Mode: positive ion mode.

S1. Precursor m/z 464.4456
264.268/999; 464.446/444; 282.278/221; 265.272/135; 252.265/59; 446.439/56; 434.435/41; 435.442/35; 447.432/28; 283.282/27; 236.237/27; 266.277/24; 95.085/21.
Ion formula C30H58NO2+; adduct and structure open. Likely class: Sphingolipids. (p = 0.99). Retention time: 8.8 min.
Peak formulas, by exact mass: 464.446 C30H58NO2+ precursor; 434.435 C29H56NO+ loss of CH2O; 282.278 C18H36NO+ loss of C12H22O; 264.268 C18H34N+; 252.265 C17H34N+

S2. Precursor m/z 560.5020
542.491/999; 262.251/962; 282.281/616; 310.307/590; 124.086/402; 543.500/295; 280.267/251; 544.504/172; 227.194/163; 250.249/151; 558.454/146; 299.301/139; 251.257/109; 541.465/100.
Ion formula C36H66NO3+; adduct and structure open. (p = 0.95). Retention time: 9.1 min.
Peak formulas, by exact mass: 542.491 C36H64NO2+ loss of H2O; 310.307 C20H40NO+; 262.251 C18H32N+; 250.249 C17H32N+

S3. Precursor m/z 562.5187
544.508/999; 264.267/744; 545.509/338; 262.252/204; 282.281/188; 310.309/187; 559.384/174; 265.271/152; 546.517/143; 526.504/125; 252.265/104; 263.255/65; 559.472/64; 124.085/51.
C36H68NO3+; most likely C36H67NO3 as [M+H]+. No structure assigned. Likely class: Sphingolipids. (p = 0.96). Retention time: 9.5 min.
Peak formulas, by exact mass: 544.508 C36H66NO2+ loss of H2O; 310.309 C20H40NO+; 264.267 C18H34N+; 262.252 C18H32N+; 252.265 C17H34N+

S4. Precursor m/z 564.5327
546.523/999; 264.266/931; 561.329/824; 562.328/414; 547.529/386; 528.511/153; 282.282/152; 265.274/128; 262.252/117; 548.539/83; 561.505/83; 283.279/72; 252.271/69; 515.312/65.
C36H70NO3+; most likely C36H69NO3 as [M+H]+. No structure assigned. Likely class: Sphingolipids. (p = 0.96). Retention time: 9.9 min.
Peak formulas, by exact mass: 546.523 C36H68NO2+ loss of H2O; 528.511 C36H66NO+ loss of 2 H2O; 264.266 C18H34N+; 262.252 C18H32N+

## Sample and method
Organism or sample type: Homo sapiens
Mass spectrometer: maXis impact HD
This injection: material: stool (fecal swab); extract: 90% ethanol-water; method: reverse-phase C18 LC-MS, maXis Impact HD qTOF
Project: American Gut Phase 1 - Metabolomics
